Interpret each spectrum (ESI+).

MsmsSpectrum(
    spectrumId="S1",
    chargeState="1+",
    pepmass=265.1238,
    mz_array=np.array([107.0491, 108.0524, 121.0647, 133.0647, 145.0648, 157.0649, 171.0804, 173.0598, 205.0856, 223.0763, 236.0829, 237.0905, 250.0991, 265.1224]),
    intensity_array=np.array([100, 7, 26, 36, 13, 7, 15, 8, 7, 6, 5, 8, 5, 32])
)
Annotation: The ion is C18H17O2+. RT 158 s.
Assigned peaks: 265.1224 = C18H17O2+ precursor; 237.0905 = C16H13O2+ (loss of C2H4); 223.0763 = C15H11O2+ (loss of C3H6); 173.0598 = C11H9O2+ (loss of C7H8); 171.0804 = C12H11O+ (loss of C6H6O); 157.0649 = C11H9O+; 145.0648 = C10H9O+; 133.0647 = C9H9O+; 121.0647 = C8H9O+; 107.0491 = C7H7O+

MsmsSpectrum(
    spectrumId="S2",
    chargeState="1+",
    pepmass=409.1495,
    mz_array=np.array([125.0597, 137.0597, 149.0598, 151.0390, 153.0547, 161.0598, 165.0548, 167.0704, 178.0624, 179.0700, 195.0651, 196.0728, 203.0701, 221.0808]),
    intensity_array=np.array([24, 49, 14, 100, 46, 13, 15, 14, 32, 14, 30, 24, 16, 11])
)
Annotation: C20H25O9+; most likely C20H24O9 as [M+H]+. No structure assigned. RT 117 s.
Ranked candidates for C20H24O9 [M+H]+: COc1cc(C(=O)C(CO)Oc2ccc(C(O)C(O)CO)cc2OC)ccc1O (in silico) 14%; something else 86%
Assigned peaks: 221.0808 = C12H13O4+; 203.0701 = C12H11O3+; 196.0728 = C10H12O4+•; 195.0651 = C10H11O4+; 179.0700 = C10H11O3+; 178.0624 = C10H10O3+•; 167.0704 = C9H11O3+; 165.0548 = C9H9O3+; 161.0598 = C10H9O2+; 153.0547 = C8H9O3+; 151.0390 = C8H7O3+; 149.0598 = C9H9O2+; 137.0597 = C8H9O2+; 125.0597 = C7H9O2+

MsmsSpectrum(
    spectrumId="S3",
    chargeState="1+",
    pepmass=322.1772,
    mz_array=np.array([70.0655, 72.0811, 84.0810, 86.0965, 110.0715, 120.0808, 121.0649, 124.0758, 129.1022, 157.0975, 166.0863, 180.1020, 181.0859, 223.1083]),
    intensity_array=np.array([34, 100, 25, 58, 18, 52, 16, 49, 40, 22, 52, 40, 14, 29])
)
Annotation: C16H24N3O4+; most likely C16H23N3O4 as [M+H]+. No structure assigned. RT 125 s.
Ranked candidates for C16H23N3O4 [M+H]+: Val-Gly-Phe, CC(C)C(N)C(=O)NCC(=O)NC(Cc1ccccc1)C(=O)O 15%; something else 85%
Assigned peaks: 223.1083 = C11H15N2O3+ (loss of C5H9NO); 181.0859 = C10H13O3+; 180.1020 = C10H14NO2+; 166.0863 = C9H12NO2+; 157.0975 = C7H13N2O2+; 129.1022 = C6H13N2O+; 124.0758 = C7H10NO+; 121.0649 = C8H9O+; 120.0808 = C8H10N+; 110.0715 = C5H8N3+; 86.0965 = C5H12N+; 84.0810 = C5H10N+; 72.0811 = C4H10N+; 70.0655 = C4H8N+

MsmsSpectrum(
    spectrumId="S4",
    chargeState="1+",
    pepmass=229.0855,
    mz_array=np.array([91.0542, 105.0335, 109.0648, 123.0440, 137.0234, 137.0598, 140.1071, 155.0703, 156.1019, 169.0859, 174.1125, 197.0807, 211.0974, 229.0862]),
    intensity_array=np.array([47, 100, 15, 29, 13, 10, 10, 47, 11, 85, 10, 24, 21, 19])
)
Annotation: The ion is C14H13O3+. RT 114 s.
Assigned peaks: 229.0862 = C14H13O3+ precursor; 137.0598 = C8H9O2+ (loss of C6H4O); 137.0234 = C7H5O3+ (loss of C7H8); 123.0440 = C7H7O2+; 109.0648 = C7H9O+; 105.0335 = C7H5O+; 91.0542 = C7H7+

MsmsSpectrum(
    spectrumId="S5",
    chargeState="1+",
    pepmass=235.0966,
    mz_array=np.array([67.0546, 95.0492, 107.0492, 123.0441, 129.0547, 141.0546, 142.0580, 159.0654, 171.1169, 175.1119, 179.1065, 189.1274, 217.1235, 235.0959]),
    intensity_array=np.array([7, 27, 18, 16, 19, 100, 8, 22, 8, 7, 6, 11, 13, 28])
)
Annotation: The ion is C13H15O4+. RT 152 s.
Assigned peaks: 235.0959 = C13H15O4+ precursor; 179.1065 = C11H15O2+ (loss of C2O2); 159.0654 = C7H11O4+ (loss of C6H4); 141.0546 = C7H9O3+ (loss of C6H6O); 129.0547 = C6H9O3+; 123.0441 = C7H7O2+; 107.0492 = C7H7O+; 95.0492 = C6H7O+; 67.0546 = C5H7+

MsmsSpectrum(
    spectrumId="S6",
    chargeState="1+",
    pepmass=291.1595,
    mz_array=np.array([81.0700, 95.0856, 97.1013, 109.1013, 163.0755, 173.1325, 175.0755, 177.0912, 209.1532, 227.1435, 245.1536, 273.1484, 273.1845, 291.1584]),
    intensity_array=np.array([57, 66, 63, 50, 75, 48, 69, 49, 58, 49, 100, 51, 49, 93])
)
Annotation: The ion is C17H23O4+. RT 202 s.
Assigned peaks: 291.1584 = C17H23O4+ precursor; 273.1484 = C17H21O3+ (loss of H2O); 245.1536 = C16H21O2+ (loss of CH2O2); 227.1435 = C16H19O+ (loss of CH2O2 + H2O); 209.1532 = C13H21O2+ (loss of C4H2O2); 177.0912 = C11H13O2+; 175.0755 = C11H11O2+; 173.1325 = C13H17+; 163.0755 = C10H11O2+; 109.1013 = C8H13+; 97.1013 = C7H13+; 95.0856 = C7H11+; 81.0700 = C6H9+

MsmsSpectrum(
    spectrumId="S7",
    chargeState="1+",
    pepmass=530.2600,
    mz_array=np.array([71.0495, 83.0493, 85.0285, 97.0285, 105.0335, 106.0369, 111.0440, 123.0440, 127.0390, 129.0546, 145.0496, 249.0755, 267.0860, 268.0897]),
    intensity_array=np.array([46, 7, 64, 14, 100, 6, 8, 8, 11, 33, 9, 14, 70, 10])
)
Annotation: C25H40NO11+; most likely C25H36O11 as [M+NH4]+. No structure assigned. RT 206 s.
Assigned peaks: 267.0860 = C13H15O6+; 249.0755 = C13H13O5+; 145.0496 = C6H9O4+; 129.0546 = C6H9O3+; 127.0390 = C6H7O3+; 123.0440 = C7H7O2+; 111.0440 = C6H7O2+; 105.0335 = C7H5O+; 97.0285 = C5H5O2+; 85.0285 = C4H5O2+; 83.0493 = C5H7O+; 71.0495 = C4H7O+

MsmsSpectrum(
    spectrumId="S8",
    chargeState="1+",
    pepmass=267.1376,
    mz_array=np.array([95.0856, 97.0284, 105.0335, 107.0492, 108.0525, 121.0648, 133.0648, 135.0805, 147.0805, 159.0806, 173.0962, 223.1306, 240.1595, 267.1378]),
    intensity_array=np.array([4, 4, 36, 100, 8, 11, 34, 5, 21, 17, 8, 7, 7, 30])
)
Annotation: The ion is C18H19O2+. RT 188 s.
Assigned peaks: 267.1378 = C18H19O2+ precursor; 173.0962 = C12H13O+ (loss of C6H6O); 159.0806 = C11H11O+; 147.0805 = C10H11O+; 135.0805 = C9H11O+; 133.0648 = C9H9O+; 121.0648 = C8H9O+; 107.0492 = C7H7O+; 105.0335 = C7H5O+; 95.0856 = C7H11+

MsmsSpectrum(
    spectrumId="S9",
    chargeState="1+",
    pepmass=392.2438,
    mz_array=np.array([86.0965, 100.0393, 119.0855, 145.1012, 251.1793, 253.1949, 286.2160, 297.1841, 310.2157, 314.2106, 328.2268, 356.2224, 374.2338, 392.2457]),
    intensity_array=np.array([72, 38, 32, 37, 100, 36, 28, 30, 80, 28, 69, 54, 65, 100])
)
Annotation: C22H34NO5+; most likely C22H33NO5 as [M+H]+. No structure assigned. RT 174 s.
Assigned peaks: 392.2457 = C22H34NO5+ precursor; 374.2338 = C22H32NO4+ (loss of H2O); 356.2224 = C22H30NO3+ (loss of 2 H2O); 328.2268 = C21H30NO2+ (loss of CH2O2 + H2O); 314.2106 = C20H28NO2+ (loss of C2H6O3); 310.2157 = C21H28NO+ (loss of CH6O4); 297.1841 = C20H25O2+ (loss of C2H9NO3); 286.2160 = C19H28NO+; 253.1949 = C19H25+; 251.1793 = C19H23+; 145.1012 = C11H13+; 119.0855 = C9H11+; 100.0393 = C4H6NO2+; 86.0965 = C5H12N+

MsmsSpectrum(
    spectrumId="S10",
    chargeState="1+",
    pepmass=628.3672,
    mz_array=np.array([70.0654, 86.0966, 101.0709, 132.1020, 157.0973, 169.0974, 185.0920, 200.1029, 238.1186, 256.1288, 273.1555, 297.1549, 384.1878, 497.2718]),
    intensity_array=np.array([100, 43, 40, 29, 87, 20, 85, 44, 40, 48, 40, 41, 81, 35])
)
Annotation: C28H50N7O9+; most likely C28H49N7O9 as [M+H]+. No structure assigned. RT 144 s.
Assigned peaks: 384.1878 = C16H26N5O6+; 273.1555 = C11H21N4O4+; 238.1186 = C11H16N3O3+; 200.1029 = C8H14N3O3+; 185.0920 = C8H13N2O3+; 169.0974 = C8H13N2O2+; 157.0973 = C7H13N2O2+; 132.1020 = C6H14NO2+; 101.0709 = C4H9N2O+; 86.0966 = C5H12N+; 70.0654 = C4H8N+

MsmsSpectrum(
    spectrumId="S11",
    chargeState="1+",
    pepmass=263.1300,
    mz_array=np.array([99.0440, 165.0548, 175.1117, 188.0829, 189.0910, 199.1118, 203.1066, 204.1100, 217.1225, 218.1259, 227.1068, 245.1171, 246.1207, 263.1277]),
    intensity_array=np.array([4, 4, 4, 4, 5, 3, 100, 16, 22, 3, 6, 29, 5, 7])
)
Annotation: The ion is C15H19O4+. RT 184 s.
Assigned peaks: 263.1277 = C15H19O4+ precursor; 245.1171 = C15H17O3+ (loss of H2O); 227.1068 = C15H15O2+ (loss of 2 H2O); 217.1225 = C14H17O2+ (loss of CH2O2); 203.1066 = C13H15O2+ (loss of C2H4O2); 189.0910 = C12H13O2+ (loss of C3H6O2)

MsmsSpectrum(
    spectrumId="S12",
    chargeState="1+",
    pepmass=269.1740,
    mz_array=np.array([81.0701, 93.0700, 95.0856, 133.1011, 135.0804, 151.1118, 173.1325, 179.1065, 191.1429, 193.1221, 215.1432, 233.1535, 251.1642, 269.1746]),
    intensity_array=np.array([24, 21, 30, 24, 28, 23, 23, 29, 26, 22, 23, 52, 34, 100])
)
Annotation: Precursor ion composition C15H25O4+; no structure assigned. RT 120 s.
Assigned peaks: 269.1746 = C15H25O4+ precursor; 251.1642 = C15H23O3+ (loss of H2O); 233.1535 = C15H21O2+ (loss of 2 H2O); 215.1432 = C15H19O+ (loss of 3 H2O); 193.1221 = C12H17O2+ (loss of C3H8O2); 191.1429 = C13H19O+ (loss of C2H6O3); 179.1065 = C11H15O2+ (loss of C4H10O2); 173.1325 = C13H17+ (loss of C2H8O4); 151.1118 = C10H15O+; 135.0804 = C9H11O+; 95.0856 = C7H11+; 93.0700 = C7H9+; 81.0701 = C6H9+

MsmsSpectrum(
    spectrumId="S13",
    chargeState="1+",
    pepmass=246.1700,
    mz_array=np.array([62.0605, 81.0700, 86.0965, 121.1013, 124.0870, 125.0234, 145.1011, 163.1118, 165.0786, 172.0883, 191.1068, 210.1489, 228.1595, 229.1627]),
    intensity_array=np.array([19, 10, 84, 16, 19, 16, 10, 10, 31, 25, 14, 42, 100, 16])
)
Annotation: The ion is C12H24NO4+. RT 154 s.
Assigned peaks: 228.1595 = C12H22NO3+ (loss of H2O); 210.1489 = C12H20NO2+ (loss of 2 H2O); 163.1118 = C11H15O+ (loss of CH9NO3); 145.1011 = C11H13+; 125.0234 = C6H5O3+; 86.0965 = C5H12N+; 81.0700 = C6H9+; 62.0605 = C2H8NO+

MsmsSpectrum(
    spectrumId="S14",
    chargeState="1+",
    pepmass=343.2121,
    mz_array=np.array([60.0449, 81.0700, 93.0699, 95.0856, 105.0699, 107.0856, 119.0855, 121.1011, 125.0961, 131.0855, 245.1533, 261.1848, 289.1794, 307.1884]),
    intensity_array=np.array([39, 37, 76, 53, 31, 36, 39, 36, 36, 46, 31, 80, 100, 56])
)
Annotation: C18H31O6+; most likely C18H30O6 as [M+H]+. No structure assigned. RT 180 s.
Assigned peaks: 307.1884 = C18H27O4+ (loss of 2 H2O); 289.1794 = C18H25O3+ (loss of 3 H2O); 261.1848 = C17H25O2+ (loss of CH6O4); 245.1533 = C16H21O2+ (loss of C2H10O4); 131.0855 = C10H11+; 125.0961 = C8H13O+; 119.0855 = C9H11+; 107.0856 = C8H11+; 105.0699 = C8H9+; 95.0856 = C7H11+; 93.0699 = C7H9+; 81.0700 = C6H9+

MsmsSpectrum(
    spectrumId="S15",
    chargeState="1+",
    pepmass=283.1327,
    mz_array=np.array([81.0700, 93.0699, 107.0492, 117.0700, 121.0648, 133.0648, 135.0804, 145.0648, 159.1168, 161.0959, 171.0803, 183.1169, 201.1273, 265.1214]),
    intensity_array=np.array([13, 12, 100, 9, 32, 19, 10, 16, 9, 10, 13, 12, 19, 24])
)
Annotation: Best ion formula, uncertain: C18H19O3+. Another ion of the same compound would help confirm this. RT 159 s.
Assigned peaks: 265.1214 = C18H17O2+ (loss of H2O); 201.1273 = C14H17O+ (loss of C4H2O2); 183.1169 = C14H15+; 171.0803 = C12H11O+; 161.0959 = C11H13O+; 159.1168 = C12H15+; 145.0648 = C10H9O+; 135.0804 = C9H11O+; 133.0648 = C9H9O+; 121.0648 = C8H9O+; 117.0700 = C9H9+; 107.0492 = C7H7O+; 93.0699 = C7H9+; 81.0700 = C6H9+

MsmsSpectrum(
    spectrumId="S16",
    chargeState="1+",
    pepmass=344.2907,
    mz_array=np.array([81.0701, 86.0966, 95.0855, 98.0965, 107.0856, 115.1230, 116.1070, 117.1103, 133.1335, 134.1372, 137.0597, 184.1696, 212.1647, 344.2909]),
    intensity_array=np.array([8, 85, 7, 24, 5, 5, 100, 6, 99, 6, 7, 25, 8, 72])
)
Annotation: C18H38N3O3+; most likely C18H37N3O3 as [M+H]+. No structure assigned. RT 165 s.
Assigned peaks: 344.2909 = C18H38N3O3+ precursor; 212.1647 = C12H22NO2+; 184.1696 = C11H22NO+; 137.0597 = C8H9O2+; 133.1335 = C6H17N2O+; 116.1070 = C6H14NO+; 115.1230 = C6H15N2+; 107.0856 = C8H11+; 98.0965 = C6H12N+; 95.0855 = C7H11+; 86.0966 = C5H12N+; 81.0701 = C6H9+

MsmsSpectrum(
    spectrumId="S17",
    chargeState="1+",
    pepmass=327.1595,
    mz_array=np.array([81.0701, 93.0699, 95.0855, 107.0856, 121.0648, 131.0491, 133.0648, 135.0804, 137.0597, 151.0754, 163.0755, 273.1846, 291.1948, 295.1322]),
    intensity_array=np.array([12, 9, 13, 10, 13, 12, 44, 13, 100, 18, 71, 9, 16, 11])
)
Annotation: The ion is C20H23O4+. RT 173 s.
Assigned peaks: 295.1322 = C19H19O3+ (loss of CH4O); 163.0755 = C10H11O2+; 151.0754 = C9H11O2+; 137.0597 = C8H9O2+; 135.0804 = C9H11O+; 133.0648 = C9H9O+; 131.0491 = C9H7O+; 121.0648 = C8H9O+; 107.0856 = C8H11+; 95.0855 = C7H11+; 93.0699 = C7H9+; 81.0701 = C6H9+

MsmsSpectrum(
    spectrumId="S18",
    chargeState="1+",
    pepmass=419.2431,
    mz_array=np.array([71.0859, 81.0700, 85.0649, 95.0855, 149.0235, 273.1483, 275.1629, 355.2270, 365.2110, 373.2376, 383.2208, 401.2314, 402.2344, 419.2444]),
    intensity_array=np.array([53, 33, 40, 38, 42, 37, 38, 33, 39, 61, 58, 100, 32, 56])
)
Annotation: The ion is C24H35O6+. RT 183 s.
Assigned peaks: 419.2444 = C24H35O6+ precursor; 401.2314 = C24H33O5+ (loss of H2O); 383.2208 = C24H31O4+ (loss of 2 H2O); 373.2376 = C23H33O4+ (loss of CH2O2); 365.2110 = C24H29O3+ (loss of 3 H2O); 355.2270 = C23H31O3+ (loss of CH2O2 + H2O); 275.1629 = C17H23O3+; 273.1483 = C17H21O3+; 149.0235 = C8H5O3+; 95.0855 = C7H11+; 85.0649 = C5H9O+; 81.0700 = C6H9+; 71.0859 = C5H11+

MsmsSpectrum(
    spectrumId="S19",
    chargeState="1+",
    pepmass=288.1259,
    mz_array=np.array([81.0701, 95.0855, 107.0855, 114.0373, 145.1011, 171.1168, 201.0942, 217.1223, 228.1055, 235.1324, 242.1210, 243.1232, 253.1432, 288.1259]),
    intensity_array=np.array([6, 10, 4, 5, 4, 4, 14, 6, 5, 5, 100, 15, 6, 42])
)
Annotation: The ion is C13H22NO4S+. RT 157 s.
Assigned peaks: 288.1259 = C13H22NO4S+ precursor; 242.1210 = C12H20NO2S+ (loss of CH2O2); 228.1055 = C11H18NO2S+ (loss of C2H4O2); 201.0942 = C10H17O2S+ (loss of C3H5NO2); 145.1011 = C11H13+; 114.0373 = C5H8NS+; 107.0855 = C8H11+; 95.0855 = C7H11+; 81.0701 = C6H9+

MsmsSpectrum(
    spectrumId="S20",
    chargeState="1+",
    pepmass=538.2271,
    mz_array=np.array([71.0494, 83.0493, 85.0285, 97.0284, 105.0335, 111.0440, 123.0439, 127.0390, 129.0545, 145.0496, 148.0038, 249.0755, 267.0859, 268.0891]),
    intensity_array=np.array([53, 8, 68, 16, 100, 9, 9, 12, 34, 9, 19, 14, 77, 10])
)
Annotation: C26H36NO11+; most likely C26H32O11 as [M+NH4]+. No structure assigned. RT 190 s.
Assigned peaks: 267.0859 = C13H15O6+; 249.0755 = C13H13O5+; 145.0496 = C6H9O4+; 129.0545 = C6H9O3+; 127.0390 = C6H7O3+; 123.0439 = C7H7O2+; 111.0440 = C6H7O2+; 105.0335 = C7H5O+; 97.0284 = C5H5O2+; 85.0285 = C4H5O2+; 83.0493 = C5H7O+; 71.0494 = C4H7O+

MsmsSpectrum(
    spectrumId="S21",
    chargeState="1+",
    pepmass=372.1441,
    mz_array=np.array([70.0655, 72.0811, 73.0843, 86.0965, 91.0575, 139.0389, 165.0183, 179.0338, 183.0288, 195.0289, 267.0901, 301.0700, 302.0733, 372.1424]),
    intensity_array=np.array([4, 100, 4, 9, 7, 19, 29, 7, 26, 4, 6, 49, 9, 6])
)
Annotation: C20H22NO6+; most likely C20H21NO6 as [M+H]+. No structure assigned. RT 131 s.
Assigned peaks: 372.1424 = C20H22NO6+ precursor; 301.0700 = C16H13O6+ (loss of C4H9N); 195.0289 = C9H7O5+; 183.0288 = C8H7O5+; 179.0338 = C9H7O4+; 165.0183 = C8H5O4+; 139.0389 = C7H7O3+; 86.0965 = C5H12N+; 72.0811 = C4H10N+

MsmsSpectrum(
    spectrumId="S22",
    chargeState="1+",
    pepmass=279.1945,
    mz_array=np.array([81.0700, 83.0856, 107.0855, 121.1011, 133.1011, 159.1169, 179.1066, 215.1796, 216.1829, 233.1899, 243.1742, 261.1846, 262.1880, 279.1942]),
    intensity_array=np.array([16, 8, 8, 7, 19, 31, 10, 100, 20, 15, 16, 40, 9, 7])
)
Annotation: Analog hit: a known compound | CC(C)=CCCC(C)C1CCC(C)C12CC=C(C(=O)O)C(O)C2 | [M+H]+ | delta -42.0470 | -C3H6. Likely C17H26O3, observed as [M+H]+. The formula is firmer than the structure. RT 198 s.
Assigned peaks: 279.1942 = C17H27O3+ precursor; 261.1846 = C17H25O2+ (loss of H2O); 243.1742 = C17H23O+ (loss of 2 H2O); 215.1796 = C16H23+ (loss of CH2O2 + H2O); 179.1066 = C11H15O2+; 159.1169 = C12H15+; 107.0855 = C8H11+; 83.0856 = C6H11+; 81.0700 = C6H9+

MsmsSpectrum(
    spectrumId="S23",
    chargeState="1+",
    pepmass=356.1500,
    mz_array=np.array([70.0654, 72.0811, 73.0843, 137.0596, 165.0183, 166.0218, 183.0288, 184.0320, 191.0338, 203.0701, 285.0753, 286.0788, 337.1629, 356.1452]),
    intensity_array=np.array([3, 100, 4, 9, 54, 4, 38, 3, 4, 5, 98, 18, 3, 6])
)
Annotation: C20H22NO5+; most likely C20H21NO5 as [M+H]+. No structure assigned. RT 164 s.
Assigned peaks: 356.1452 = C20H22NO5+ precursor; 285.0753 = C16H13O5+ (loss of C4H9N); 203.0701 = C12H11O3+; 191.0338 = C10H7O4+; 183.0288 = C8H7O5+; 165.0183 = C8H5O4+; 137.0596 = C8H9O2+; 72.0811 = C4H10N+

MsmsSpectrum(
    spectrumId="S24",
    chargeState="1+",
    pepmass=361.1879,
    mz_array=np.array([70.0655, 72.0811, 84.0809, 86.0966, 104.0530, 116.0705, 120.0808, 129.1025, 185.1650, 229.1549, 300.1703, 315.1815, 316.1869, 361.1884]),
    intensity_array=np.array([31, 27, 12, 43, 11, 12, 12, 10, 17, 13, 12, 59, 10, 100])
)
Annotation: The ion is C18H25N4O4+. RT 127 s.
Assigned peaks: 361.1884 = C18H25N4O4+ precursor; 315.1815 = C17H23N4O2+ (loss of CH2O2); 300.1703 = C17H22N3O2+ (loss of CH3NO2); 229.1549 = C11H21N2O3+; 185.1650 = C10H21N2O+; 129.1025 = C6H13N2O+; 120.0808 = C8H10N+; 116.0705 = C5H10NO2+; 86.0966 = C5H12N+; 84.0809 = C5H10N+; 72.0811 = C4H10N+; 70.0655 = C4H8N+

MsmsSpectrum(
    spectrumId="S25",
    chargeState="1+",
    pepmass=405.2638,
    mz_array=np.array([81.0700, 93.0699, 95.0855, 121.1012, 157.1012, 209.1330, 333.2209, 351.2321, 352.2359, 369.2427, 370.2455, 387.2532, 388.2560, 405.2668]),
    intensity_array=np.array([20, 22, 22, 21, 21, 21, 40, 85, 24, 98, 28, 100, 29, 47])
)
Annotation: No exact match. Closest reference: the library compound, CC(CCC(=O)O)C1CCC2C3C(=O)CC4CC(=O)CCC4(C)C3CCC12C ([M+H]+ 389.2686), shifted by +15.9949 (+O). Formula C24H36O5, [M+H]+. Treat the relationship as a lead only. RT 209 s.
Assigned peaks: 405.2668 = C24H37O5+ precursor; 387.2532 = C24H35O4+ (loss of H2O); 369.2427 = C24H33O3+ (loss of 2 H2O); 351.2321 = C24H31O2+ (loss of 3 H2O); 333.2209 = C24H29O+ (loss of H8O4); 157.1012 = C12H13+; 95.0855 = C7H11+; 93.0699 = C7H9+; 81.0700 = C6H9+

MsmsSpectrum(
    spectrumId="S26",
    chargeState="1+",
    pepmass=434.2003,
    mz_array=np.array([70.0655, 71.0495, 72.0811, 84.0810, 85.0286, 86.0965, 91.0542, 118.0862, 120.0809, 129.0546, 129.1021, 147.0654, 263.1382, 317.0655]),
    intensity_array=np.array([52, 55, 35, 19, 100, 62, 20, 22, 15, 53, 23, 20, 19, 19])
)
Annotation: The ion is C19H32NO10+. RT 123 s.
Assigned peaks: 147.0654 = C6H11O4+; 129.0546 = C6H9O3+; 91.0542 = C7H7+; 85.0286 = C4H5O2+; 71.0495 = C4H7O+

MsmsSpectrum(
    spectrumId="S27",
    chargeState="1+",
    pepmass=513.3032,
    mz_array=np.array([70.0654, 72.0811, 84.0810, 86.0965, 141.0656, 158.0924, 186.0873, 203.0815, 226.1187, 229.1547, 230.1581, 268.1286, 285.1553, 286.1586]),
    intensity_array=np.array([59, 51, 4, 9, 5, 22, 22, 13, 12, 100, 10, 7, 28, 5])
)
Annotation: C23H41N6O7+; most likely C23H40N6O7 as [M+H]+. No structure assigned. RT 132 s.
Ranked candidates for C23H40N6O7 [M+H]+: CCC(C)C(NC(=O)C1CCCN1C(=O)C(NC(=O)C(C)NC(=O)C(N)CC(N)=O)C(C)C)C(=O)O (in silico) 10%; CC(C)CC(NC(=O)C1CCCN1C(=O)C(NC(=O)C(C)NC(=O)C(N)CC(N)=O)C(C)C)C(=O)O (in silico) 4%; something else 86%
Assigned peaks: 285.1553 = C12H21N4O4+; 268.1286 = C12H18N3O4+; 229.1547 = C11H21N2O3+; 226.1187 = C10H16N3O3+; 203.0815 = C11H11N2O2+; 186.0873 = C7H12N3O3+; 158.0924 = C6H12N3O2+; 141.0656 = C6H9N2O2+; 86.0965 = C5H12N+; 72.0811 = C4H10N+; 70.0654 = C4H8N+

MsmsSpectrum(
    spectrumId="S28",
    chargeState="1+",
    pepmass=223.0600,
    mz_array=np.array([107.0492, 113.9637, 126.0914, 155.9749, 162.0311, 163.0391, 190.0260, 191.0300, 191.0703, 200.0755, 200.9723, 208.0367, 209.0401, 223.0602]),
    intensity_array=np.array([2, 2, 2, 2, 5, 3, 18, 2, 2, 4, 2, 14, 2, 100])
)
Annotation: C11H11O5+; most likely C11H10O5 as [M+H]+. No structure assigned. RT 158 s.
Ranked candidates for C11H10O5 [M+H]+: Fraxidin, COc1cc2ccc(=O)oc2c(O)c1OC 12%; Isofraxidin, COc1cc2ccc(=O)oc2c(OC)c1O 8%; something else 80%
Assigned peaks: 223.0602 = C11H11O5+ precursor; 208.0367 = C10H8O5+•; 190.0260 = C10H6O4+•; 163.0391 = C9H7O3+ (loss of C2H4O2); 162.0311 = C9H6O3+•; 107.0492 = C7H7O+

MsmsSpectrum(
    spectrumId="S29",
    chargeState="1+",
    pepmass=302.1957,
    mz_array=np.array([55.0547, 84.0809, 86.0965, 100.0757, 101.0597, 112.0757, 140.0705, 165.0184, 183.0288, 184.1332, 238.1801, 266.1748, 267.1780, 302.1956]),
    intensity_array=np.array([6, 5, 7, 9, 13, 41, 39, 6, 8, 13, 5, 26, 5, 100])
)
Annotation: C15H28NO5+; most likely C15H27NO5 as [M+H]+. No structure assigned. RT 130 s.
Assigned peaks: 302.1956 = C15H28NO5+ precursor; 266.1748 = C15H24NO3+ (loss of 2 H2O); 238.1801 = C14H24NO2+ (loss of CH2O2 + H2O); 184.1332 = C10H18NO2+; 140.0705 = C7H10NO2+; 112.0757 = C6H10NO+; 101.0597 = C5H9O2+; 100.0757 = C5H10NO+; 86.0965 = C5H12N+; 84.0809 = C5H10N+; 55.0547 = C4H7+

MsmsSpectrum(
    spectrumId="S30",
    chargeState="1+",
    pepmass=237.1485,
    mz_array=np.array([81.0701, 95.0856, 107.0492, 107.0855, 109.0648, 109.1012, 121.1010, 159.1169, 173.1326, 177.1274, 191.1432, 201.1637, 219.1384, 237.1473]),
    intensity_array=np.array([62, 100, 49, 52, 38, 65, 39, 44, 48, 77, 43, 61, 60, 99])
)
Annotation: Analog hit: Rupestonic acid | C=C(C(=O)O)C1CCC(C)C2CC(=O)C(C)=C2C1 | [M+H]+ | delta -12.0000 | -C. Likely C14H20O3, observed as [M+H]+. The scaffold is a hypothesis. RT 166 s.
Assigned peaks: 237.1473 = C14H21O3+ precursor; 219.1384 = C14H19O2+ (loss of H2O); 191.1432 = C13H19O+ (loss of CH2O2); 177.1274 = C12H17O+ (loss of C2H4O2); 173.1326 = C13H17+ (loss of CH2O2 + H2O); 159.1169 = C12H15+ (loss of C2H6O3); 109.0648 = C7H9O+; 107.0855 = C8H11+; 95.0856 = C7H11+; 81.0701 = C6H9+

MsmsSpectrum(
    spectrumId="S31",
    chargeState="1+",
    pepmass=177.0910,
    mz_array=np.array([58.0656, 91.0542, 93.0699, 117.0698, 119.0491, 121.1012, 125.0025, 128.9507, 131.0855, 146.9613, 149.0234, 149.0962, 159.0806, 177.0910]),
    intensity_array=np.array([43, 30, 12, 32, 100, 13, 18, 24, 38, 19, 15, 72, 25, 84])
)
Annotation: The ion is C11H13O2+. RT 131 s.
Assigned peaks: 177.0910 = C11H13O2+ precursor; 159.0806 = C11H11O+ (loss of H2O); 149.0962 = C10H13O+ (loss of CO); 131.0855 = C10H11+ (loss of CH2O2); 119.0491 = C8H7O+ (loss of C3H6O); 117.0698 = C9H9+ (loss of C2H4O2); 93.0699 = C7H9+ (loss of C4H4O2); 91.0542 = C7H7+ (loss of C4H6O2)

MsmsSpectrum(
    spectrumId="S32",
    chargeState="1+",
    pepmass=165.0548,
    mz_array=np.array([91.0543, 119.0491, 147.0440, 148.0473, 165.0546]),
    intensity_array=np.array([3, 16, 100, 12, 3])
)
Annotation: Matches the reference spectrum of p-coumaric acid. Formula C9H8O3, ion [M+H]+, structure O=C(O)C=Cc1ccc(O)cc1. RT 135 s.
Assigned peaks: 165.0546 = C9H9O3+ precursor; 147.0440 = C9H7O2+ coumaroyl acylium; 119.0491 = C8H7O+ (loss of CH2O2); 91.0543 = C7H7+ benzyl/tropylium

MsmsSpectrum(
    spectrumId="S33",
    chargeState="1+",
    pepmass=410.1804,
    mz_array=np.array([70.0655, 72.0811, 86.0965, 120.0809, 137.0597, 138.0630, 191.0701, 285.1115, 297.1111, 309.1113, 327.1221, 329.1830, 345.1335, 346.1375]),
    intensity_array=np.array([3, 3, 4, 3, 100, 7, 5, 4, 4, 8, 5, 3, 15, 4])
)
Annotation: C20H28NO8+; most likely C20H24O8 as [M+NH4]+. No structure assigned. RT 127 s.
Ranked candidates for C20H24O8 [M+NH4]+: Massoniresinol, COc1cc(CC2(O)COC(c3ccc(O)c(OC)c3)C2(O)CO)ccc1O 9%; COc1cc(C2Oc3c(OC)cc(C(O)C(O)CO)cc3C2CO)ccc1O 6%; something else 85%
Assigned peaks: 345.1335 = C19H21O6+ (loss of CH7NO2); 327.1221 = C19H19O5+ (loss of CH9NO3); 309.1113 = C19H17O4+; 285.1115 = C17H17O4+; 191.0701 = C11H11O3+; 137.0597 = C8H9O2+

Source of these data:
Species: Rattus norvegicus
MS platform: Q Exactive
Material: feces
Title: ONR RatStudy
Tags: Sleep Deprivation
MassIVE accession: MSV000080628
